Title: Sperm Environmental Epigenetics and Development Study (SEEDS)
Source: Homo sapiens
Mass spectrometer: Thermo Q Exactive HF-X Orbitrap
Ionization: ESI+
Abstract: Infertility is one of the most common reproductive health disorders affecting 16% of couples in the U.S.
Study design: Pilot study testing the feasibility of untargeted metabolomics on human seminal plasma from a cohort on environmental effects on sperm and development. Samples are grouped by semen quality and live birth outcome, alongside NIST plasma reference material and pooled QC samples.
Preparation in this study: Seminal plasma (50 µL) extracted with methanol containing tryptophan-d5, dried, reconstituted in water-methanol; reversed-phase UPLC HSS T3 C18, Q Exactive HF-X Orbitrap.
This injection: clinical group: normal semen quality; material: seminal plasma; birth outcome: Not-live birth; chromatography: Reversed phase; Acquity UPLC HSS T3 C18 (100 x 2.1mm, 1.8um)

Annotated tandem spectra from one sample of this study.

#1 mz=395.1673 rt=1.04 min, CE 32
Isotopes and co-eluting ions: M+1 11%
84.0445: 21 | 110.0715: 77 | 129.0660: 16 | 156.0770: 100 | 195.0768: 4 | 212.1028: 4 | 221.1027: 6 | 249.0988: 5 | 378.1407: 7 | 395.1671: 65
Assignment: Likely formula C16H22N6O6 ([M+H]+, ion C16H23N6O6+).
Ranked candidates for C16H22N6O6 [M+H]+: NC(=O)CCC(NC(=O)C1CCC(=O)N1)C(=O)NC(Cc1cnc[nH]1)C(=O)O (in silico) (0.15) | other (0.85)
Fragment ions: m/z 395.1671 C16H23N6O6+ (precursor) | m/z 378.1407 C16H20N5O6+ | m/z 249.0988 C11H13N4O3+ | m/z 212.1028 C9H14N3O3+ | m/z 195.0768 C9H11N2O3+ | m/z 156.0770 C6H10N3O2+ | m/z 129.0660 C5H9N2O2+ | m/z 110.0715 C5H8N3+ | m/z 84.0445 C4H6NO+

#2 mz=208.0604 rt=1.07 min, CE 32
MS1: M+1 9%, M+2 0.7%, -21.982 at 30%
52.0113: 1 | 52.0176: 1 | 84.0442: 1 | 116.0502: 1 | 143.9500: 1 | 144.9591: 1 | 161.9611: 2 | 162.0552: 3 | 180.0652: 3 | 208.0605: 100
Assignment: Composition C10H10NO4+; not identified further.
Ranked candidates for C10H9NO4 [M+H]+: 5-(3-carboxyprop-1-enyl)pyridine-2-carboxylic acid, O=C(O)CC=Cc1ccc(C(=O)O)nc1 (0.10) | other (0.90)
Fragment ions: m/z 208.0605 C10H10NO4+ (precursor) | m/z 180.0652 C9H10NO3+ | m/z 162.0552 C9H8NO2+ | m/z 116.0502 C8H6N+ | m/z 84.0442 C4H6NO+ | m/z 52.0176 C3H2N+

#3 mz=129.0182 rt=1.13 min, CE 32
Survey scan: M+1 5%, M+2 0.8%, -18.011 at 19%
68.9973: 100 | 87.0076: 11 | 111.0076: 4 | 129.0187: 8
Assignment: Composition C5H5O4+; not identified further. May be an in-source fragment.
Fragment ions: m/z 129.0187 C5H5O4+ (precursor) | m/z 87.0076 C3H3O3+ | m/z 68.9973 C3HO2+

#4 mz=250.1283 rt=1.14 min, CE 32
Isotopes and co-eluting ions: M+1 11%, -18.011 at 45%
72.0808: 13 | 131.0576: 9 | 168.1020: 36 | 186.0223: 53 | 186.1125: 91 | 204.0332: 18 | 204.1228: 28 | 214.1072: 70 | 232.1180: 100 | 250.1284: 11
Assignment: Likely formula C10H19NO6 ([M+H]+, ion C10H20NO6+). Class: Carboxylic acids and derivatives.
Ranked candidates for C10H19NO6 [M+H]+: CC(C)C(NCC1(O)OCC(O)C1O)C(=O)O (in silico) (0.14) | CC(C)C(NCC(=O)C(O)C(O)CO)C(=O)O (0.13) | O=C(O)CCCCNCC1(O)OCC(O)C1O (0.04) | other (0.69)
Fragment ions: m/z 250.1284 C10H20NO6+ (precursor) | m/z 232.1180 C10H18NO5+ | m/z 214.1072 C10H16NO4+ | m/z 204.1228 C9H18NO4+ | m/z 186.1125 C9H16NO3+ | m/z 168.1020 C9H14NO2+ | m/z 72.0808 C4H10N+

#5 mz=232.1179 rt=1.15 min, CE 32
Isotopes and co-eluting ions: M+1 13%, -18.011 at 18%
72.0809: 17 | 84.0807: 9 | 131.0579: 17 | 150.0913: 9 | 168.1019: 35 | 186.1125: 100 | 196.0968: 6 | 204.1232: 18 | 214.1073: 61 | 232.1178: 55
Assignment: Composition C10H18NO5+; not identified further. Class: Carboxylic acids and derivatives.
Fragment ions: m/z 232.1178 C10H18NO5+ (precursor) | m/z 214.1073 C10H16NO4+ | m/z 204.1232 C9H18NO4+ | m/z 196.0968 C10H14NO3+ | m/z 186.1125 C9H16NO3+ | m/z 168.1019 C9H14NO2+ | m/z 150.0913 C9H12NO+ | m/z 84.0807 C5H10N+ | m/z 72.0809 C4H10N+

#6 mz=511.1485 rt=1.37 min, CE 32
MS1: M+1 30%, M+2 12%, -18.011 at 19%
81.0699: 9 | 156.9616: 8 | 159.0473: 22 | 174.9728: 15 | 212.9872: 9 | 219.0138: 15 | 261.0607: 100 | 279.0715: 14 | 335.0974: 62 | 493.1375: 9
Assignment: Level 4: C20H31O13S+.
Fragment ions: m/z 493.1375 C20H29O12S+ | m/z 335.0974 C13H19O10+ | m/z 279.0715 C10H15O9+ | m/z 261.0607 C10H13O8+ | m/z 219.0138 C7H7O8+ | m/z 212.9872 C4H5O10+ | m/z 174.9728 CH3O10+ | m/z 159.0473 C7H11O2S+ | m/z 156.9616 CHO9+ | m/z 81.0699 C6H9+

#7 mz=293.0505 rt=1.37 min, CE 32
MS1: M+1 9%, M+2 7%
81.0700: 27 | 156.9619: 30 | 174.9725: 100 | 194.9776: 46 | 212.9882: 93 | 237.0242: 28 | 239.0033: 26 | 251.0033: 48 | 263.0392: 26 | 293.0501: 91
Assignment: Ion formula probably C10H13O10+. This ion alone may not settle the call.
Fragment ions: m/z 293.0501 C10H13O10+ (precursor) | m/z 263.0392 C9H11O9+ | m/z 251.0033 C7H7O10+ | m/z 239.0033 C6H7O10+ | m/z 237.0242 C7H9O9+ | m/z 212.9882 C4H5O10+ | m/z 194.9776 C4H3O9+ | m/z 174.9725 CH3O10+ | m/z 156.9619 CHO9+ | m/z 81.0700 C6H9+

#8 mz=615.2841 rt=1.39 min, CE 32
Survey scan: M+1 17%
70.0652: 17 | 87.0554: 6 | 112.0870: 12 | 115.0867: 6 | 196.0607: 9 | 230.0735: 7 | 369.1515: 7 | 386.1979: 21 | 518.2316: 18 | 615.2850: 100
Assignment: Likely formula C23H38N10O10 ([M+H]+, ion C23H39N10O10+). Class: Polypeptides.
Ranked candidates for C23H38N10O10 [M+H]+: NCC(=O)NC(CCCN=C(N)N)C(=O)NCC(=O)NC(CC(=O)O)C(=O)NC(CC(N)=O)C(=O)N1CCCC1C(=O)O (0.14) | N=C(N)NCCCC(NC(=O)C(N)CC(N)=O)C(=O)NC(CC(=O)O)C(=O)NC(CC(N)=O)C(=O)N1CCCC1C(=O)O (in silico) (0.13) | other (0.73)
Fragment ions: m/z 615.2850 C23H39N10O10+ (precursor) | m/z 518.2316 C18H32N9O9+ | m/z 196.0607 C9H10NO4+ | m/z 115.0867 C5H11N2O+ | m/z 112.0870 C5H10N3+ | m/z 87.0554 C3H7N2O+ | m/z 70.0652 C4H8N+
